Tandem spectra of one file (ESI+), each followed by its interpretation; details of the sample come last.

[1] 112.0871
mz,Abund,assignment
54.0344,3,C3H4N+ (loss of C2H6N2)
56.0500,3,C3H6N+ (loss of C2H4N2)
58.0657,3,C3H8N+ (loss of C2H2N2)
68.0499,5,C4H6N+ (loss of CH4N2)
69.0451,5,C3H5N2+ (loss of C2H5N)
70.0656,19,C4H8N+ (loss of CH2N2)
71.0607,11,C3H7N2+ (loss of C2H3N)
83.0610,2,C4H7N2+ (loss of CH3N)
85.0763,6,C4H9N2+ (loss of HCN)
95.0608,6,C5H7N2+ (loss of NH3)
110.0720,2,
112.0872,100,precursor
Best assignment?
Ion formula C5H10N3+; adduct and structure open. Estimated probability 1.00. Retention time: 466 s.

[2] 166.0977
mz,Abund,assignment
59.0609,7,C2H7N2+ (loss of C6H5NO)
80.9480,5,
83.0242,4,
83.0606,10,C4H7N2+ (loss of C4H5NO)
107.0605,4,
109.0762,3,
122.0717,5,C6H8N3+ (loss of C2H4O)
123.0808,4,
124.0873,100,C6H10N3+ (loss of C2H2O)
125.0712,8,C6H9N2O+ (loss of C2H3N)
125.0825,21,
125.0907,3,
148.0874,9,C8H10N3+ (loss of H2O)
166.0978,34,precursor
Annotation?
C8H12N3O+; most likely C8H11N3O as [M+H]+. No structure assigned. Estimated probability 0.90. Retention time: 466 s.
Structure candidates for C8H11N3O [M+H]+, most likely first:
  N-(2,5-dimethylpyrimidin-4-yl)acetamide, CC(=O)Nc1nc(C)ncc1C (in silico): 0.09
  CC(=O)Nc1cnc(C)nc1C (in silico): 0.04
  CC(=O)Nc1nc(C)cnc1C (in silico): 0.04
  not listed: 0.83

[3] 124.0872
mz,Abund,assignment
56.0500,7,C3H6N+ (loss of C3H4N2)
58.0656,12,C3H8N+ (loss of C3H2N2)
59.0609,100,C2H7N2+ (loss of C4H3N)
68.0499,100,C4H6N+ (loss of C2H4N2)
70.0656,28,C4H8N+ (loss of C2H2N2)
81.0450,14,C4H5N2+ (loss of C2H5N)
82.0656,22,C5H8N+ (loss of CH2N2)
83.0606,21,C4H7N2+ (loss of C2H3N)
84.0446,41,
84.0811,8,C5H10N+ (loss of CN2)
85.0479,9,
85.0763,47,C4H9N2+ (loss of C2HN)
86.0839,18,
109.0764,69,
What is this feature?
Ion formula C6H10N3+; adduct and structure open. Estimated probability 0.94. Retention time: 459 s.

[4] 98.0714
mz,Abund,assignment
54.0344,27,C3H4N+ (loss of CH4N2)
57.0453,38,C2H5N2+ (loss of C2H3N)
71.0606,3,
81.0450,95,C4H5N2+ (loss of NH3)
98.0714,100,precursor
Best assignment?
Ion formula C4H8N3+; adduct and structure open. Estimated probability 1.00. Retention time: 466 s.

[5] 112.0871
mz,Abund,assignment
56.0500,4,C3H6N+ (loss of C2H4N2)
57.9796,2,
58.0656,4,C3H8N+ (loss of C2H2N2)
68.0499,3,C4H6N+ (loss of CH4N2)
69.0451,8,C3H5N2+ (loss of C2H5N)
70.0655,21,C4H8N+ (loss of CH2N2)
71.0609,12,C3H7N2+ (loss of C2H3N)
83.0606,2,C4H7N2+ (loss of CH3N)
85.0760,6,C4H9N2+ (loss of HCN)
93.0694,2,
95.0606,8,C5H7N2+ (loss of NH3)
99.0945,2,
110.0720,3,
112.0872,100,precursor
Best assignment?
Ion formula C5H10N3+; adduct and structure open. Estimated probability 1.00. Retention time: 460 s.

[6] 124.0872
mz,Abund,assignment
58.0656,16,C3H8N+ (loss of C3H2N2)
59.0609,100,C2H7N2+ (loss of C4H3N)
68.0499,91,C4H6N+ (loss of C2H4N2)
70.0655,27,C4H8N+ (loss of C2H2N2)
81.0449,12,C4H5N2+ (loss of C2H5N)
82.0655,31,C5H8N+ (loss of CH2N2)
83.0606,21,C4H7N2+ (loss of C2H3N)
84.0445,46,
84.0639,8,
84.0809,16,C5H10N+ (loss of CN2)
85.0763,41,C4H9N2+ (loss of C2HN)
86.0842,13,
99.0920,11,
109.0763,62,
Which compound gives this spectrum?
Ion formula C6H10N3+; adduct and structure open. Estimated probability 0.94. Retention time: 470 s.

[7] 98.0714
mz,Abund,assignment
54.0344,30,C3H4N+ (loss of CH4N2)
56.0500,3,
57.0453,39,C2H5N2+ (loss of C2H3N)
71.0608,5,C3H7N2+ (loss of HCN)
81.0450,99,C4H5N2+ (loss of NH3)
82.0483,8,
82.0653,4,
98.0714,100,precursor
Identity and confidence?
Ion formula C4H8N3+; adduct and structure open. Estimated probability 1.00. Retention time: 469 s.

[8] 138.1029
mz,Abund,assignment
56.0500,8,C3H6N+ (loss of C4H6N2)
57.0452,10,C2H5N2+ (loss of C5H7N)
58.0293,28,
74.0967,14,
81.0450,10,C4H5N2+ (loss of C3H7N)
95.0606,9,C5H7N2+ (loss of C2H5N)
97.0762,13,C5H9N2+ (loss of C2H3N)
98.0476,8,
98.0714,100,C4H8N3+ (loss of C3H4)
98.0969,9,C6H12N+ (loss of CN2)
99.0557,22,
116.9721,9,
122.0716,48,C6H8N3+ (loss of CH4)
123.0921,8,
What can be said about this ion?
Ion formula C7H12N3+; adduct and structure open. Estimated probability 0.99. Retention time: 472 s.

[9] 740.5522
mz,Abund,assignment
89.0599,26,C4H9O2+
133.0862,11,C6H13O3+
309.2792,100,C20H37O2+
310.2825,12,
Best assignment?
C38H78NO12+; most likely C38H74O12 as [M+NH4]+. No structure assigned. Likely class: Fatty Acyls. Estimated probability 1.00. Retention time: 449 s.
Structure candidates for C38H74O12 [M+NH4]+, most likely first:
  CCCCCCCCC=CCCCCCCCC(=O)OCCOCCOCCOCCOCCOCCOCCOCCOCCOCCO (in silico): 0.22
  not listed: 0.78

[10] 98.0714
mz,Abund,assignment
54.0344,20,C3H4N+ (loss of CH4N2)
55.0548,4,
56.0500,6,C3H6N+ (loss of CH2N2)
57.0453,36,C2H5N2+ (loss of C2H3N)
69.0451,4,C3H5N2+ (loss of CH3N)
79.0545,5,
80.0134,5,
81.0449,69,C4H5N2+ (loss of NH3)
89.0544,3,
98.0715,100,precursor
Which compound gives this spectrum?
Ion formula C4H8N3+; adduct and structure open. Estimated probability 1.00. Retention time: 450 s.

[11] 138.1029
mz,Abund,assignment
56.0500,30,C3H6N+ (loss of C4H6N2)
70.0656,6,C4H8N+ (loss of C3H4N2)
81.0449,8,C4H5N2+ (loss of C3H7N)
95.0606,11,C5H7N2+ (loss of C2H5N)
96.0556,19,C4H6N3+ (loss of C3H6)
97.0763,20,C5H9N2+ (loss of C2H3N)
98.0475,7,
98.0714,13,C4H8N3+ (loss of C3H4)
111.0554,7,
111.0924,6,C6H11N2+ (loss of HCN)
121.0401,10,
121.0763,14,C7H9N2+ (loss of NH3)
122.0716,11,C6H8N3+ (loss of CH4)
138.1028,100,precursor
Identity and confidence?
Ion formula C7H12N3+; adduct and structure open. Estimated probability 0.99. Retention time: 472 s.

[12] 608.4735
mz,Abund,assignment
89.0599,11,
133.0863,5,
309.2791,100,C20H37O2+
310.2823,14,
What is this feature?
C32H66NO9+; most likely C32H62O9 as [M+NH4]+. No structure assigned. Likely class: Fatty Acyls. Estimated probability 1.00. Retention time: 452 s.
Structure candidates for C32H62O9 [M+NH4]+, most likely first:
  CCCCCCCCC=CCCCCCCCC(=O)OCCOCCOCCOCCOCCOCCOCCO (in silico): 0.21
  not listed: 0.79

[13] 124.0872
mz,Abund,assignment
56.0501,8,C3H6N+ (loss of C3H4N2)
58.0657,12,C3H8N+ (loss of C3H2N2)
59.0609,100,C2H7N2+ (loss of C4H3N)
68.0499,88,C4H6N+ (loss of C2H4N2)
70.0655,39,C4H8N+ (loss of C2H2N2)
81.0450,13,C4H5N2+ (loss of C2H5N)
82.0653,21,C5H8N+ (loss of CH2N2)
83.0605,22,C4H7N2+ (loss of C2H3N)
84.0445,35,
84.0811,9,C5H10N+ (loss of CN2)
85.0763,40,C4H9N2+ (loss of C2HN)
86.0840,12,
99.0921,8,
109.0764,52,
Which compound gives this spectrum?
Ion formula C6H10N3+; adduct and structure open. Estimated probability 0.94. Retention time: 465 s.

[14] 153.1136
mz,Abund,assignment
58.0657,14,C3H8N+ (loss of C4H5N3)
59.0735,15,
70.0655,21,C4H8N+ (loss of C3H5N3)
71.0608,9,C3H7N2+ (loss of C4H6N2)
85.0763,14,C4H9N2+ (loss of C3H4N2)
109.0761,7,C6H9N2+ (loss of CH4N2)
110.0716,26,C5H8N3+ (loss of C2H5N)
111.0799,13,
111.0920,41,C6H11N2+ (loss of CH2N2)
112.0508,14,
112.0872,100,C5H10N3+ (loss of C2H3N)
124.0763,11,
136.0872,28,C7H10N3+ (loss of NH3)
153.1138,65,precursor
Identity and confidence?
Ion formula C7H13N4+; adduct and structure open. Estimated probability 1.00. Retention time: 458 s.

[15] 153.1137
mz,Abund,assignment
58.0658,9,C3H8N+ (loss of C4H5N3)
59.0739,6,
70.0654,21,C4H8N+ (loss of C3H5N3)
71.0607,10,C3H7N2+ (loss of C4H6N2)
95.0605,13,C5H7N2+ (loss of C2H6N2)
109.0761,12,C6H9N2+ (loss of CH4N2)
110.0715,40,C5H8N3+ (loss of C2H5N)
111.0670,10,C4H7N4+ (loss of C3H6)
111.0802,15,
111.0919,36,C6H11N2+ (loss of CH2N2)
112.0508,23,
112.0872,100,C5H10N3+ (loss of C2H3N)
136.0872,33,C7H10N3+ (loss of NH3)
153.1137,85,precursor
Identity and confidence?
Ion formula C7H13N4+; adduct and structure open. Estimated probability 1.00. Retention time: 464 s.

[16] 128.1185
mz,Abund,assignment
59.0609,18,C2H7N2+ (loss of C4H7N)
60.0449,8,
70.0655,54,C4H8N+ (loss of C2H6N2)
83.0605,4,
85.0762,42,C4H9N2+ (loss of C2H5N)
111.0919,100,C6H11N2+ (loss of NH3)
128.1184,16,precursor
Annotation?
Ion formula C6H14N3+; adduct and structure open. Estimated probability 1.00. Retention time: 468 s.
Structure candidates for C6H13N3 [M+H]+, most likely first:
  2-(2-methyl-4,5-dihydroimidazol-1-yl)ethanamine, CC1=NCCN1CCN: 0.10
  not listed: 0.90

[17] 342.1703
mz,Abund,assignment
105.0336,2,
163.0756,2,
253.1094,3,
254.1175,3,
296.1646,26,C19H22NO2+ (loss of CH2O2)
297.1671,3,
314.1753,100,C19H24NO3+ (loss of CO)
315.1779,12,
342.1703,29,precursor
Identity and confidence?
Ion formula C20H24NO4+; adduct and structure open. Estimated probability 1.00. Retention time: 430 s.

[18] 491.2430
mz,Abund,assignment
97.0650,7,C6H9O+
99.0441,4,C5H7O2+
111.0803,5,C7H11O+
112.8633,5,
123.0807,6,
232.1246,5,
299.1282,6,C18H19O4+ (loss of C12H16O2)
327.1590,65,C20H23O4+ (loss of C10H12O2)
328.1627,10,
450.2014,5,
463.2116,18,C28H31O6+ (loss of C2H4)
473.2354,5,
476.2216,6,
491.2434,100,precursor
Best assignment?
Level 4: C30H35O6+. Retention time: 428 s.

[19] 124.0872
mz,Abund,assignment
56.0500,1,C3H6N+ (loss of C3H4N2)
68.0498,1,C4H6N+ (loss of C2H4N2)
83.0606,7,C4H7N2+ (loss of C2H3N)
84.0446,6,
107.0605,2,C6H7N2+ (loss of NH3)
124.0873,100,precursor
What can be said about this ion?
Ion formula C6H10N3+; adduct and structure open. Likely class: Diazines. Estimated probability 1.00. Retention time: 461 s.

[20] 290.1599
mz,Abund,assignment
97.0648,14,C6H9O+ (loss of C7H15NO5)
101.0598,29,C5H9O2+ (loss of C8H15NO4)
109.0650,14,C7H9O+ (loss of C6H15NO5)
111.0441,13,C6H7O2+ (loss of C7H17NO4)
113.0599,7,C6H9O2+ (loss of C7H15NO4)
121.1016,12,C9H13+ (loss of C4H11NO6)
123.0809,14,
127.0759,28,C7H11O2+ (loss of C6H13NO4)
139.1122,16,C9H15O+ (loss of C4H9NO5)
167.1068,16,C10H15O2+ (loss of C3H9NO4)
169.0863,100,C9H13O3+ (loss of C4H11NO3)
170.0895,6,
185.1174,9,C10H17O3+ (loss of C3H7NO3)
227.1285,19,C12H19O4+ (loss of CH5NO2)
What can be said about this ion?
C13H24NO6+; most likely C13H20O6 as [M+NH4]+. No structure assigned. Estimated probability 0.91. Retention time: 448 s.
Structure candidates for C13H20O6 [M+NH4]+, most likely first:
  6,8-dioxotridecanedioic acid, O=C(O)CCCCC(=O)CC(=O)CCCCC(=O)O: 0.05
  CCC1CC(=O)OC(C)CC(=O)OC(C)CC(=O)O1: 0.03
  CC(C)(CC(=O)CC(=O)CC(C)(C)C(=O)O)C(=O)O (in silico): 0.03
  not listed: 0.89

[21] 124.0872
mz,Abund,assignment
59.0609,1,C2H7N2+ (loss of C4H3N)
68.0497,1,C4H6N+ (loss of C2H4N2)
81.0450,1,C4H5N2+ (loss of C2H5N)
82.0655,1,C5H8N+ (loss of CH2N2)
83.0606,7,C4H7N2+ (loss of C2H3N)
84.0446,6,
107.0606,2,C6H7N2+ (loss of NH3)
109.0763,1,
124.0873,100,precursor
Annotation?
Ion formula C6H10N3+; adduct and structure open. Estimated probability 0.96. Retention time: 456 s.

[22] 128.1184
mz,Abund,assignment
59.0608,18,C2H7N2+ (loss of C4H7N)
60.0449,8,
70.0655,46,C4H8N+ (loss of C2H6N2)
72.0811,3,
83.0605,4,
85.0762,34,C4H9N2+ (loss of C2H5N)
111.0919,100,C6H11N2+ (loss of NH3)
128.1185,15,precursor
What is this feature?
Ion formula C6H14N3+; adduct and structure open. Estimated probability 1.00. Retention time: 457 s.
Structure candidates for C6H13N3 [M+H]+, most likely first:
  2-(2-methyl-4,5-dihydroimidazol-1-yl)ethanamine, CC1=NCCN1CCN: 0.10
  not listed: 0.90

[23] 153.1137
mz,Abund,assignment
59.0734,12,
70.0655,23,C4H8N+ (loss of C3H5N3)
71.0608,12,C3H7N2+ (loss of C4H6N2)
85.0763,10,C4H9N2+ (loss of C3H4N2)
95.0605,13,C5H7N2+ (loss of C2H6N2)
110.0716,29,C5H8N3+ (loss of C2H5N)
111.0802,22,
111.0918,35,C6H11N2+ (loss of CH2N2)
112.0507,13,
112.0872,100,C5H10N3+ (loss of C2H3N)
124.0762,8,
136.0768,8,
136.0875,24,C7H10N3+ (loss of NH3)
153.1135,68,precursor
Best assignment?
Ion formula C7H13N4+; adduct and structure open. Estimated probability 1.00. Retention time: 469 s.

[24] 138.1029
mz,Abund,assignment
55.0296,6,C2H3N2+ (loss of C5H9N)
56.0501,30,C3H6N+ (loss of C4H6N2)
83.0605,7,C4H7N2+ (loss of C3H5N)
95.0606,11,C5H7N2+ (loss of C2H5N)
96.0559,18,C4H6N3+ (loss of C3H6)
97.0763,20,C5H9N2+ (loss of C2H3N)
98.0475,7,
98.0714,19,C4H8N3+ (loss of C3H4)
109.1012,5,
110.0707,6,C5H8N3+ (loss of C2H4)
121.0399,12,
121.0762,12,C7H9N2+ (loss of NH3)
122.0715,11,C6H8N3+ (loss of CH4)
138.1029,100,precursor
Best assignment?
Ion formula C7H12N3+; adduct and structure open. Estimated probability 0.99. Retention time: 463 s.

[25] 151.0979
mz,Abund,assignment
58.0657,7,C3H8N+ (loss of C4H3N3)
59.0734,7,
68.0498,6,C4H6N+ (loss of C3H5N3)
69.0452,12,C3H5N2+ (loss of C4H6N2)
83.0605,10,C4H7N2+ (loss of C3H4N2)
89.0598,14,
109.0763,10,C6H9N2+ (loss of CH2N2)
110.0716,34,C5H8N3+ (loss of C2H3N)
110.0839,9,
111.0793,64,
124.0763,9,
124.0870,13,C6H10N3+ (loss of HCN)
134.0720,9,C7H8N3+ (loss of NH3)
151.0980,100,precursor
Which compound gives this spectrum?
Ion formula C7H11N4+; adduct and structure open. Estimated probability 1.00. Retention time: 464 s.

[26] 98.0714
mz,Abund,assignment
54.0344,25,C3H4N+ (loss of CH4N2)
56.0500,3,
57.0452,28,C2H5N2+ (loss of C2H3N)
81.0450,80,C4H5N2+ (loss of NH3)
98.0714,100,precursor
What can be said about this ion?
Ion formula C4H8N3+; adduct and structure open. Estimated probability 1.00. Retention time: 461 s.

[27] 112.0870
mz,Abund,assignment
56.0498,1,C3H6N+ (loss of C2H4N2)
58.0531,2,
58.0656,3,C3H8N+ (loss of C2H2N2)
68.0499,4,C4H6N+ (loss of CH4N2)
69.0452,5,C3H5N2+ (loss of C2H5N)
70.0655,20,C4H8N+ (loss of CH2N2)
71.0608,12,C3H7N2+ (loss of C2H3N)
85.0761,7,C4H9N2+ (loss of HCN)
94.0655,2,
95.0606,6,C5H7N2+ (loss of NH3)
110.0720,4,
112.0872,100,precursor
Best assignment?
Ion formula C5H10N3+; adduct and structure open. Estimated probability 1.00. Retention time: 471 s.

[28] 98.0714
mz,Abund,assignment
54.0344,26,C3H4N+ (loss of CH4N2)
56.0501,2,
57.0453,34,C2H5N2+ (loss of C2H3N)
71.0606,3,
81.0450,96,C4H5N2+ (loss of NH3)
98.0714,100,precursor
Best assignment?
Ion formula C4H8N3+; adduct and structure open. Estimated probability 1.00. Retention time: 471 s.

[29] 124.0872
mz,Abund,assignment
56.0499,1,C3H6N+ (loss of C3H4N2)
58.0657,1,C3H8N+ (loss of C3H2N2)
59.0609,1,C2H7N2+ (loss of C4H3N)
68.0499,2,C4H6N+ (loss of C2H4N2)
70.0653,1,C4H8N+ (loss of C2H2N2)
81.0447,1,C4H5N2+ (loss of C2H5N)
82.0654,1,C5H8N+ (loss of CH2N2)
83.0605,7,C4H7N2+ (loss of C2H3N)
84.0445,4,
85.0765,1,C4H9N2+ (loss of C2HN)
97.0763,1,C5H9N2+ (loss of HCN)
107.0606,2,C6H7N2+ (loss of NH3)
109.0763,1,
124.0873,100,precursor
Best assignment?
Ion formula C6H10N3+; adduct and structure open. Estimated probability 0.96. Retention time: 471 s.

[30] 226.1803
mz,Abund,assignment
55.0548,16,C4H7+ (loss of C9H17NO2)
67.0546,27,C5H7+ (loss of C8H17NO2)
69.0702,17,C5H9+ (loss of C8H15NO2)
81.0702,39,C6H9+ (loss of C7H15NO2)
83.0858,40,C6H11+ (loss of C7H13NO2)
95.0856,100,C7H11+ (loss of C6H13NO2)
97.1015,28,C7H13+ (loss of C6H11NO2)
109.0650,14,C7H9O+ (loss of C6H15NO)
109.1014,57,C8H13+ (loss of C5H11NO2)
119.0858,17,C9H11+ (loss of C4H13NO2)
123.0805,14,
133.1017,21,C10H13+ (loss of C3H11NO2)
147.1170,15,C11H15+ (loss of C2H9NO2)
175.1485,60,
Which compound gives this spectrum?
Best ion formula, uncertain: C13H24NO2+. Estimated probability 0.85. Retention time: 443 s.

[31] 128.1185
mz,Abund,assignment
59.0609,15,C2H7N2+ (loss of C4H7N)
60.0449,9,
70.0655,59,C4H8N+ (loss of C2H6N2)
83.0606,5,C4H7N2+ (loss of C2H7N)
85.0762,40,C4H9N2+ (loss of C2H5N)
111.0919,100,C6H11N2+ (loss of NH3)
112.0950,2,
128.1185,16,precursor
What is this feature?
Ion formula C6H14N3+; adduct and structure open. Estimated probability 1.00. Retention time: 463 s.
Structure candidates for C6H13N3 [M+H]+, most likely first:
  2-(2-methyl-4,5-dihydroimidazol-1-yl)ethanamine, CC1=NCCN1CCN: 0.10
  not listed: 0.90

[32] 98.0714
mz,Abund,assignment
54.0344,22,C3H4N+ (loss of CH4N2)
56.0499,2,
57.0453,35,C2H5N2+ (loss of C2H3N)
71.0607,3,
81.0450,91,C4H5N2+ (loss of NH3)
98.0714,100,precursor
What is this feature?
Ion formula C4H8N3+; adduct and structure open. Estimated probability 1.00. Retention time: 455 s.

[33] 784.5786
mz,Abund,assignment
81.0701,2,
87.0442,2,
89.0599,27,C4H9O2+
95.0855,3,
109.1015,2,
133.0863,12,C6H13O3+
309.2792,100,C20H37O2+
310.2829,11,
What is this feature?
C40H82NO13+; most likely C40H78O13 as [M+NH4]+. No structure assigned. Estimated probability 0.98. Retention time: 447 s.
Structure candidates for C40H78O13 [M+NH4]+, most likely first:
  CCCCCCCCC=CCCCCCCCC(=O)OCCOCCOCCOCCOCCOCCOCCOCCOCCOCCOCCO (in silico): 0.20
  not listed: 0.80

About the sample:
Source: Homo sapiens
Mass spectrometer: Q Exactive
Study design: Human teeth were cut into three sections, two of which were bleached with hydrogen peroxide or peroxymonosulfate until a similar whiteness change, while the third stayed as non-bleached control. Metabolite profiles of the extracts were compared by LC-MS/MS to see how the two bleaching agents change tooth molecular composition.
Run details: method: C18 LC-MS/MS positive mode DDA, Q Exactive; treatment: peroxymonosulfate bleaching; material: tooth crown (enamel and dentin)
Title: phase 3 300 human teeth samples
